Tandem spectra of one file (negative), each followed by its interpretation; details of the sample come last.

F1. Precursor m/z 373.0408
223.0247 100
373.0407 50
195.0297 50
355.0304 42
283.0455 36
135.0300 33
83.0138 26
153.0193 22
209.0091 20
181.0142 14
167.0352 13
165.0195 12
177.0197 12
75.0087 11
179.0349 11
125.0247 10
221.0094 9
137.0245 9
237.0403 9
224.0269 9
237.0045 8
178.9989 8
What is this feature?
Best ion formula, uncertain: C14H13O12-. Confidence 0.60. Collision energy 27.5.
Assigned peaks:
  373.0407: C14H13O12- (precursor)
  355.0304: C14H11O11-
  283.0455: C12H11O8-
  237.0403: C11H9O6-
  223.0247: C10H7O6-
  209.0091: C9H5O6-
  195.0297: C9H7O5-
  181.0142: C8H5O5-
  179.0349: C9H7O4-
  177.0197: C9H5O4-
  167.0352: C8H7O4-
  165.0195: C8H5O4-
  153.0193: C7H5O4-
  137.0245: C7H5O3-
  135.0300: C4H7O5-
  125.0247: C6H5O3-
  83.0138: C4H3O2-
  75.0087: C2H3O3-

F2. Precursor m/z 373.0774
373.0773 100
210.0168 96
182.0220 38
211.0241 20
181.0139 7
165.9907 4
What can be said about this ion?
No confident match or formula. Collision energy 27.5.

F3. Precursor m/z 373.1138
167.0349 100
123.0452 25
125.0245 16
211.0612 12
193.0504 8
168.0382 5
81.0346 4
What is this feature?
C16H21O10-; most likely C16H22O10 as [M-H]-. No structure assigned. Class: Organooxygen compounds. Confidence 1.00. Collision energy 27.5.
Assigned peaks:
  211.0612: C10H11O5-
  193.0504: C10H9O4-
  167.0349: C8H7O4-
  125.0245: C6H5O3-
  123.0452: C7H7O2-
  81.0346: C5H5O-

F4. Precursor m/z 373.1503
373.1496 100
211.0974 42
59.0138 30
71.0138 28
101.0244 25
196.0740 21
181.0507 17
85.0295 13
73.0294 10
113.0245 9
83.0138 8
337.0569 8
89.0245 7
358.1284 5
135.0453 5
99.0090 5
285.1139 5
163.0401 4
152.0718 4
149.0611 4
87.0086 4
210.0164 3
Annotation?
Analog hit: 2-[4-(3-hydroxybutyl)phenoxy]-6-(hydroxymethyl)oxane-3,4,5-triol | CC(O)CCc1ccc(OC2OC(CO)C(O)C(O)C2O)cc1 | [M-H]- | delta +46.0055 | +CH2O2. So [M-H]- of C17H26O9. The formula is firmer than the structure. Collision energy 27.5.
Assigned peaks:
  373.1496: C17H25O9- (precursor)
  211.0974: C11H15O4-
  113.0245: C5H5O3-
  101.0244: C4H5O3-
  99.0090: C4H3O3-
  89.0245: C3H5O3-
  87.0086: C3H3O3-
  85.0295: C4H5O2-
  83.0138: C4H3O2-
  73.0294: C3H5O2-
  71.0138: C3H3O2-
  59.0138: C2H3O2-

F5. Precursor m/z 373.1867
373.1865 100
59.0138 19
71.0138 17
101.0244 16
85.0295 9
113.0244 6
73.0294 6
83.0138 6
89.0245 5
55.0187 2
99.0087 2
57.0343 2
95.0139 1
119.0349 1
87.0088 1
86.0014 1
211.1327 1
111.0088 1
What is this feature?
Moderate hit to 2-[2-[(Z)-pent-2-enyl]-3-[3,4,5-trihydroxy-6-(hydroxymethyl)oxan-2-yl]oxycyclopentyl]acetic acid, CCC=CCC1C(CC(=O)O)CCC1OC1OC(CO)C(O)C(O)C1O; C18H30O8 as [M-H]-. The formula is firmer than the structure. (Fatty Acyls). Collision energy 27.5.
Assigned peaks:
  373.1865: C18H29O8- (precursor)
  119.0349: C4H7O4-
  113.0244: C5H5O3-
  101.0244: C4H5O3-
  95.0139: C5H3O2-
  89.0245: C3H5O3-
  87.0088: C3H3O3-
  85.0295: C4H5O2-
  83.0138: C4H3O2-
  73.0294: C3H5O2-
  71.0138: C3H3O2-
  59.0138: C2H3O2-
  57.0343: C3H5O-
  55.0187: C3H3O-

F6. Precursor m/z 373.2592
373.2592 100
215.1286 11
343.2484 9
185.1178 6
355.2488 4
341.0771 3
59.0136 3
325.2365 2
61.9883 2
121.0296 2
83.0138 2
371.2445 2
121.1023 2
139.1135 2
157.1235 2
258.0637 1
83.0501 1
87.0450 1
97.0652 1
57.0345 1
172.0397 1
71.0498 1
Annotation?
The ion is C20H37O6-. Confidence 1.00. Collision energy 27.5.
Assigned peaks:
  373.2592: C20H37O6- (precursor)
  355.2488: C20H35O5-
  343.2484: C19H35O5-
  215.1286: C11H19O4-
  185.1178: C10H17O3-
  157.1235: C9H17O2-
  139.1135: C9H15O-
  121.1023: C9H13-
  121.0296: C7H5O2-
  97.0652: C6H9O-
  87.0450: C4H7O2-
  83.0501: C5H7O-
  83.0138: C4H3O2-
  71.0498: C4H7O-
  59.0136: C2H3O2-
  57.0345: C3H5O-

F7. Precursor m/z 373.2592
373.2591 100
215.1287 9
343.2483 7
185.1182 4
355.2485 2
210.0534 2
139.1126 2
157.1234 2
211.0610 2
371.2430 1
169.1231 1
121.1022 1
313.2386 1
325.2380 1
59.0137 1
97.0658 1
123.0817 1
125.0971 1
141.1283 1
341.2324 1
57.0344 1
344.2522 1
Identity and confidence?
The ion is C20H37O6-. Confidence 1.00. Collision energy 27.5.
Assigned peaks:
  373.2591: C20H37O6- (precursor)
  355.2485: C20H35O5-
  343.2483: C19H35O5-
  325.2380: C19H33O4-
  313.2386: C18H33O4-
  215.1287: C11H19O4-
  185.1182: C10H17O3-
  169.1231: C10H17O2-
  157.1234: C9H17O2-
  141.1283: C9H17O-
  139.1126: C9H15O-
  125.0971: C8H13O-
  123.0817: C8H11O-
  121.1022: C9H13-
  97.0658: C6H9O-
  59.0137: C2H3O2-
  57.0344: C3H5O-

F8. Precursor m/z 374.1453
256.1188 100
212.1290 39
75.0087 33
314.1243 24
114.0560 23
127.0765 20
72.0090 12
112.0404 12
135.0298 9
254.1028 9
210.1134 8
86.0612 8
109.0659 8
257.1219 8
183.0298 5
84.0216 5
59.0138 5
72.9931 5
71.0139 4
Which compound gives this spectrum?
Best ion formula, uncertain: C16H24NO9-. Confidence 0.78. Collision energy 27.5.
Assigned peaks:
  314.1243: C14H20NO7-
  256.1188: C12H18NO5-
  254.1028: C12H16NO5-
  212.1290: C11H18NO3-
  210.1134: C11H16NO3-
  183.0298: C8H7O5-
  135.0298: C4H7O5-
  127.0765: C7H11O2-
  114.0560: C5H8NO2-
  112.0404: C5H6NO2-
  109.0659: C7H9O-
  86.0612: C4H8NO-
  75.0087: C2H3O3-
  72.9931: C2HO3-
  72.0090: C2H2NO2-
  71.0139: C3H3O2-
  59.0138: C2H3O2-

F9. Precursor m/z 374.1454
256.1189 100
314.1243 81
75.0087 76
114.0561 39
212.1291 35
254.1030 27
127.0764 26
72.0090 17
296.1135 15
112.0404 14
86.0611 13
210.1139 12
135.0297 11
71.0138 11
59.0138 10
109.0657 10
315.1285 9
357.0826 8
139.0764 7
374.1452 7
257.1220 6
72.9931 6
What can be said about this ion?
Best ion formula, uncertain: C16H24NO9-. Confidence 0.78. Collision energy 27.5.
Assigned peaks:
  374.1452: C16H24NO9- (precursor)
  314.1243: C14H20NO7-
  296.1135: C14H18NO6-
  256.1189: C12H18NO5-
  254.1030: C12H16NO5-
  212.1291: C11H18NO3-
  210.1139: C11H16NO3-
  139.0764: C8H11O2-
  135.0297: C4H7O5-
  127.0764: C7H11O2-
  114.0561: C5H8NO2-
  112.0404: C5H6NO2-
  109.0657: C7H9O-
  86.0611: C4H8NO-
  75.0087: C2H3O3-
  72.9931: C2HO3-
  72.0090: C2H2NO2-
  71.0138: C3H3O2-
  59.0138: C2H3O2-

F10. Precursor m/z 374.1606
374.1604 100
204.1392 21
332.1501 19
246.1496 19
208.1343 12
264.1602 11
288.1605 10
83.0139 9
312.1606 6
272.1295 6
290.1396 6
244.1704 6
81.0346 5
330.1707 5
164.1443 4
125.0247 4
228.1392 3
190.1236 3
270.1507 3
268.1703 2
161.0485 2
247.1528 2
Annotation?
Best ion formula, uncertain: C20H24NO6-. Confidence 0.83. Collision energy 27.5.
Assigned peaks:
  374.1604: C20H24NO6- (precursor)
  332.1501: C18H22NO5-
  330.1707: C19H24NO4-
  312.1606: C19H22NO3-
  290.1396: C16H20NO4-
  288.1605: C17H22NO3-
  272.1295: C16H18NO3-
  270.1507: C17H20NO2-
  268.1703: C18H22NO-
  246.1496: C15H20NO2-
  244.1704: C16H22NO-
  228.1392: C15H18NO-
  208.1343: C12H18NO2-
  204.1392: C13H18NO-
  190.1236: C12H16NO-
  164.1443: C11H18N-
  125.0247: C6H5O3-
  83.0139: C4H3O2-
  81.0346: C5H5O-
Candidates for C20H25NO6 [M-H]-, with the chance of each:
  Acetylseneciphylline, C=C1CC(=CC)C(=O)OC2CCN3CC=C(COC(=O)C1(C)OC(C)=O)C23, p=0.11
  Erinacerin D, CC(=CCc1c(O)cc2c(c1O)CN(CCO)C2=O)CCC=C(C)C(=O)O, p=0.03
  other, p=0.86

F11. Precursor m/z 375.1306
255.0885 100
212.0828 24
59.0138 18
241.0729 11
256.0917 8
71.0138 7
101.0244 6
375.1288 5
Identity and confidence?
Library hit: Riboflavin; C17H20N4O6; [M-H]-; Cc1cc2nc3c(=O)[nH]c(=O)nc-3n(CC(O)C(O)C(O)CO)c2cc1C. Compound class: Organoheterocyclic compounds > Pteridines and derivatives. Collision energy 27.5.
Assigned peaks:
  375.1288: C17H19N4O6- (precursor)
  212.0828: C12H10N3O-
  71.0138: C3H3O2-
  59.0138: C2H3O2-

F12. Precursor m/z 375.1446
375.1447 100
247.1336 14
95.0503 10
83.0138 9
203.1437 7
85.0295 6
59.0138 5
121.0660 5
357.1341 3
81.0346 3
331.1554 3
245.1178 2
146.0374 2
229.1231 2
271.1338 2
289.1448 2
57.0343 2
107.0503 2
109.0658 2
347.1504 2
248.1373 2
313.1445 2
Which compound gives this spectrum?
The ion is C20H23O7-. Confidence 0.99. Collision energy 27.5.
Assigned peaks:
  375.1447: C20H23O7- (precursor)
  357.1341: C20H21O6-
  347.1504: C19H23O6-
  331.1554: C19H23O5-
  313.1445: C19H21O4-
  289.1448: C17H21O4-
  271.1338: C17H19O3-
  247.1336: C15H19O3-
  245.1178: C15H17O3-
  229.1231: C15H17O2-
  203.1437: C14H19O-
  146.0374: C9H6O2-•
  121.0660: C8H9O-
  109.0658: C7H9O-
  107.0503: C7H7O-
  95.0503: C6H7O-
  85.0295: C4H5O2-
  83.0138: C4H3O2-
  81.0346: C5H5O-
  59.0138: C2H3O2-
  57.0343: C3H5O-

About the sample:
Species named by the depositors: Pleuropterus multiflorus
Instrument: Q Exactive
Study: Reference metabolome of Pleuropterus multiflorus, several tissues, redundant spectra removed
